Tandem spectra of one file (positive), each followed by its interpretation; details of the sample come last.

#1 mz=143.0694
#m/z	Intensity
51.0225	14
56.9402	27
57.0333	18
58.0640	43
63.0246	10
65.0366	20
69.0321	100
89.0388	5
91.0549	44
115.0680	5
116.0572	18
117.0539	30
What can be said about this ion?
C7H11O3+; most likely C7H10O3 as [M+H]+. No structure assigned. Elutes at 1.2 min.
Possible structures for C7H10O3 [M+H]+ (probability): Glycidyl methacrylate, C=C(C)C(=O)OCC1CO1 43% | 2,3-dihydrofuran-3-yl propanoate, CCC(=O)OC1C=COC1 4% | something else 53%

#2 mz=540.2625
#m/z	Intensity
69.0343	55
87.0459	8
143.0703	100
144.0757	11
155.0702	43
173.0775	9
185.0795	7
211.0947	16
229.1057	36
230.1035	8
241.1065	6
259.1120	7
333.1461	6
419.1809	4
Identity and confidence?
C23H42NO13+; most likely C23H38O13 as [M+NH4]+. No structure assigned. Class: Carboxylic acids and derivatives. Another ion of the same compound would help confirm this. Elutes at 1.6 min.

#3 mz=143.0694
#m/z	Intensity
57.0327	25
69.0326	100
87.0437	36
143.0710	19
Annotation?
Fragments: 87.0437 C4H7O2+, 69.0326 C4H5O+. The ion is C7H11O3+. Elutes at 1.6 min.
Possible structures (probability): Glycidyl methacrylate, C=C(C)C(=O)OCC1CO1 as [M+H]+ 28% | 3,3-dihydroxypropyl (E)-but-2-enoate, CC=CC(=O)OCCC(O)O as [M+H-H2O]+ 6% | 1,3-dihydroxypropan-2-yl (Z)-but-2-enoate, CC=CC(=O)OC(CO)CO as [M+H-H2O]+ 5% | 2,3-dihydroxypropyl 2-methylprop-2-enoate, C=C(C)C(=O)OCC(O)CO as [M+H-H2O]+ 5% | 3,3-dihydroxypropyl 2-methylprop-2-enoate, C=C(C)C(=O)OCCC(O)O as [M+H-H2O]+ 5% | something else 51%

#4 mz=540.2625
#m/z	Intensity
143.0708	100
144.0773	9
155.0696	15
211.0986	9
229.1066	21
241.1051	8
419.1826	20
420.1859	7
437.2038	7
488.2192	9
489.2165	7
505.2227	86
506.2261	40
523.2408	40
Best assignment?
The ion is C23H42NO13+. Class: Carboxylic acids and derivatives. Another ion of the same compound would help confirm this. Elutes at 1.6 min.

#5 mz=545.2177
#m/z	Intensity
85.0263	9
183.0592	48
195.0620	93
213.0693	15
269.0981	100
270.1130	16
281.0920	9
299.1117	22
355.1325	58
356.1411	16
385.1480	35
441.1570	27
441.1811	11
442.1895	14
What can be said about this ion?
Fragment formulas: 355.1325 C15H24NaO8+, 269.0981 C11H18NaO6+, 213.0693 C17H9+, 195.0620 C8H12NaO4+, 85.0263 C2H6NaO2+. C23H38NaO13+; most likely C23H38O13 as [M+Na]+. No structure assigned. Elutes at 1.6 min.

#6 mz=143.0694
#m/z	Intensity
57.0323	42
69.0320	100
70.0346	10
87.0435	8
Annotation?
Fragments: 87.0435 C4H7O2+, 69.0320 C4H5O+, 57.0323 C3H5O+. The ion is C7H11O3+. Elutes at 1.4 min.
Possible structures (probability): Glycidyl methacrylate, C=C(C)C(=O)OCC1CO1 as [M+H]+ 28% | 3,3-dihydroxypropyl (E)-but-2-enoate, CC=CC(=O)OCCC(O)O as [M+H-H2O]+ 6% | 1,3-dihydroxypropan-2-yl (Z)-but-2-enoate, CC=CC(=O)OC(CO)CO as [M+H-H2O]+ 5% | 2,3-dihydroxypropyl 2-methylprop-2-enoate, C=C(C)C(=O)OCC(O)CO as [M+H-H2O]+ 5% | 3,3-dihydroxypropyl 2-methylprop-2-enoate, C=C(C)C(=O)OCCC(O)O as [M+H-H2O]+ 5% | something else 51%

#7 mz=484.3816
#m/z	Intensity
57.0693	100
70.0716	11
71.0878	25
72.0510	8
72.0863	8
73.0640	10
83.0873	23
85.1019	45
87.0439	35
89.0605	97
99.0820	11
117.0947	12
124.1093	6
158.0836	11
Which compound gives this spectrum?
Main product ions: 89.0605 C4H9O2+, 87.0439 C4H7O2+, 85.1019 C6H13+, 73.0640 C4H9O+, 57.0693 C4H9+. C24H54NO8+; most likely C24H50O8 as [M+NH4]+. No structure assigned. Elutes at 2.4 min.
Possible structures for C24H50O8 [M+NH4]+ (probability): CCCCCCCCCCOCCOCCOCCOCCOCCOCCOCCO 48% | something else 52%

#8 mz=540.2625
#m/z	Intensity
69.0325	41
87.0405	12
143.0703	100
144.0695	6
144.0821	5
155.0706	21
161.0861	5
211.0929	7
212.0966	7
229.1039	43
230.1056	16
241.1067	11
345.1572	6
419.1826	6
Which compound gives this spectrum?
C23H42NO13+; most likely C23H38O13 as [M+NH4]+. No structure assigned. Class: Carboxylic acids and derivatives. Another ion of the same compound would help confirm this. Elutes at 1.6 min.

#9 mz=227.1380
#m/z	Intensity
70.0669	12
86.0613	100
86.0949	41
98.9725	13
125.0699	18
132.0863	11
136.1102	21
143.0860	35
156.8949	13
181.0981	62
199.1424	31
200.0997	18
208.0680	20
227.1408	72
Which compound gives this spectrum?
Fragments: 199.1424 C10H19N2O2+, 181.0981 C9H13N2O2+, 136.1102 C9H14N+, 125.0699 C6H9N2O+, 86.0949 C5H12N+, 86.0613 C4H8NO+. The ion is C11H19N2O3+. Elutes at 1.1 min.
Possible structures for C11H18N2O3 [M+H]+ (probability): cyclo(L-Leu-L-4-Hyp), CC(C)CC1NC(=O)C2CC(O)CN2C1=O 38% | cyclo(2-Hydroxy-Pro-Leu), CC(C)CC1NC(=O)C2(O)CCCN2C1=O 5% | CCC(C)C1NC(=O)C2CC(O)CN2C1=O 3% | something else 54%

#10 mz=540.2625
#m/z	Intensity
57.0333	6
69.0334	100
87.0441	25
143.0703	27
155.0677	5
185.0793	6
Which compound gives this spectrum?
C23H42NO13+; most likely C23H38O13 as [M+NH4]+. No structure assigned. Class: Carboxylic acids and derivatives. Another ion of the same compound would help confirm this. Elutes at 1.6 min.

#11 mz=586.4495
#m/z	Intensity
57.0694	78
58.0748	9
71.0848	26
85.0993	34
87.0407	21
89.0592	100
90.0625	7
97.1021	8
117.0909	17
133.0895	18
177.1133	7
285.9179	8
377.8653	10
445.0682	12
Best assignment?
Assigned ions: 89.0592 C4H9O2+, 57.0694 C4H9+. C29H64NO10+; most likely C29H60O10 as [M+NH4]+. No structure assigned. Class: Organooxygen compounds. Elutes at 2.5 min.
Possible structures for C29H60O10 [M+NH4]+ (probability): CCCCCCCCCCCOCCOCCOCCOCCOCCOCCOCCOCCOCCO 52% | something else 48%

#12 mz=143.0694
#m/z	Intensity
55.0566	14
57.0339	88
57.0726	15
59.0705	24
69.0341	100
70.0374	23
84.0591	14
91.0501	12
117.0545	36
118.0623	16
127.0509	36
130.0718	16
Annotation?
Assigned ions: 117.0545 C5H9O3+, 69.0341 C4H5O+, 57.0339 C3H5O+. The ion is C7H11O3+. Elutes at 1.6 min.
Possible structures (probability): Glycidyl methacrylate, C=C(C)C(=O)OCC1CO1 as [M+H]+ 19% | 1,3-dihydroxypropan-2-yl (Z)-but-2-enoate, CC=CC(=O)OC(CO)CO as [M+H-H2O]+ 4% | something else 77%

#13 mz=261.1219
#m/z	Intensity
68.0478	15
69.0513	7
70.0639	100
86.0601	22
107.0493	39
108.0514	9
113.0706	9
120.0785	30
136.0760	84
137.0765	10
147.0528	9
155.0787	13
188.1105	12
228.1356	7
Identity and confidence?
Main product ions: 136.0760 C8H10NO+, 113.0706 C5H9N2O+, 107.0493 C7H7O+, 70.0639 C4H8N+. Tentative: cyclo(tyrosyl-prolyl) (C14H16N2O3, [M+H]+), O=C1C(Cc2ccc(O)cc2)N=C(O)C2CCCN12, or a close isomer. Belongs to Carboxylic acids and derivatives. Elutes at 1.0 min.

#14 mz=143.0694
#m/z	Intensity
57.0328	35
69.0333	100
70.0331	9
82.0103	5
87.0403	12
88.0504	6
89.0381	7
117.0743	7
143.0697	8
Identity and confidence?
Fragment formulas: 89.0381 C7H5+, 69.0333 C4H5O+, 57.0328 C3H5O+. The ion is C7H11O3+. Elutes at 1.2 min.
Possible structures (probability): Glycidyl methacrylate, C=C(C)C(=O)OCC1CO1 as [M+H]+ 28% | 3,3-dihydroxypropyl (E)-but-2-enoate, CC=CC(=O)OCCC(O)O as [M+H-H2O]+ 6% | 1,3-dihydroxypropan-2-yl (Z)-but-2-enoate, CC=CC(=O)OC(CO)CO as [M+H-H2O]+ 5% | 2,3-dihydroxypropyl 2-methylprop-2-enoate, C=C(C)C(=O)OCC(O)CO as [M+H-H2O]+ 5% | 3,3-dihydroxypropyl 2-methylprop-2-enoate, C=C(C)C(=O)OCCC(O)O as [M+H-H2O]+ 5% | something else 51%

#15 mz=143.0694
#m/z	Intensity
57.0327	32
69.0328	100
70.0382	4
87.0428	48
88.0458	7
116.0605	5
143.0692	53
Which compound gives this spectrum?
Peaks explained: 87.0428 C4H7O2+, 69.0328 C4H5O+. The ion is C7H11O3+. Elutes at 1.2 min.
Possible structures (probability): Glycidyl methacrylate, C=C(C)C(=O)OCC1CO1 as [M+H]+ 28% | 3,3-dihydroxypropyl (E)-but-2-enoate, CC=CC(=O)OCCC(O)O as [M+H-H2O]+ 6% | 1,3-dihydroxypropan-2-yl (Z)-but-2-enoate, CC=CC(=O)OC(CO)CO as [M+H-H2O]+ 5% | 2,3-dihydroxypropyl 2-methylprop-2-enoate, C=C(C)C(=O)OCC(O)CO as [M+H-H2O]+ 5% | 3,3-dihydroxypropyl 2-methylprop-2-enoate, C=C(C)C(=O)OCCC(O)O as [M+H-H2O]+ 5% | something else 51%

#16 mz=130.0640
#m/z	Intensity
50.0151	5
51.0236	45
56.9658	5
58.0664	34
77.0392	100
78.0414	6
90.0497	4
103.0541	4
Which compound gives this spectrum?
Assigned ions: 77.0392 C6H5+, 51.0236 C4H3+. The ion is C9H8N+. Elutes at 0.9 min.

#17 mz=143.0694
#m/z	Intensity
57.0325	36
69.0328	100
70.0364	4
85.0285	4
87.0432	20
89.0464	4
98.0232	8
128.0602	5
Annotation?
Fragment formulas: 87.0432 C4H7O2+, 69.0328 C4H5O+, 57.0325 C3H5O+. The ion is C7H11O3+. Elutes at 1.6 min.
Possible structures (probability): Glycidyl methacrylate, C=C(C)C(=O)OCC1CO1 as [M+H]+ 28% | 3,3-dihydroxypropyl (E)-but-2-enoate, CC=CC(=O)OCCC(O)O as [M+H-H2O]+ 6% | 1,3-dihydroxypropan-2-yl (Z)-but-2-enoate, CC=CC(=O)OC(CO)CO as [M+H-H2O]+ 5% | 2,3-dihydroxypropyl 2-methylprop-2-enoate, C=C(C)C(=O)OCC(O)CO as [M+H-H2O]+ 5% | 3,3-dihydroxypropyl 2-methylprop-2-enoate, C=C(C)C(=O)OCCC(O)O as [M+H-H2O]+ 5% | something else 51%

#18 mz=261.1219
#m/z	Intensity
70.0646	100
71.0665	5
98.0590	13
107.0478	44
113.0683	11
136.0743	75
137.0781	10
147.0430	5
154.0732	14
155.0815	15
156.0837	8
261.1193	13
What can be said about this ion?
Fragment formulas: 155.0815 C7H11N2O2+, 147.0430 C9H7O2+, 136.0743 C8H10NO+, 107.0478 C7H7O+, 98.0590 C5H8NO+, 70.0646 C4H8N+. [M+H]+, C14H16N2O3, O=C1C(Cc2ccc(O)cc2)N=C(O)C2CCCN12, cyclo(tyrosyl-prolyl) [level 2]. Elutes at 1.0 min.

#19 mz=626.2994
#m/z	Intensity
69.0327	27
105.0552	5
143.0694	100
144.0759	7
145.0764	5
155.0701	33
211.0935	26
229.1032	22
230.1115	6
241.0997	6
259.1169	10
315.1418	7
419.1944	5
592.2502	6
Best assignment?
Main product ions: 155.0701 C8H11O3+, 143.0694 C7H11O3+. C27H48NO15+; most likely C27H44O15 as [M+NH4]+. No structure assigned. Elutes at 1.7 min.

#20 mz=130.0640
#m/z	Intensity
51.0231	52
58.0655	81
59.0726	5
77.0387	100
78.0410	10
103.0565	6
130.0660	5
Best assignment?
The ion is C9H8N+. Elutes at 0.9 min.

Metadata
Organism or sample type: Antarctic bacteria
Instrument: Agilent QTOF
Preparation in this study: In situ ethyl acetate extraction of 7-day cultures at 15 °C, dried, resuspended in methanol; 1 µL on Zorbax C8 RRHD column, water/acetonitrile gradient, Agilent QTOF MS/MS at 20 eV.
Medium: CGA
Treatment: sodium nitroprusside (SNP)
Title: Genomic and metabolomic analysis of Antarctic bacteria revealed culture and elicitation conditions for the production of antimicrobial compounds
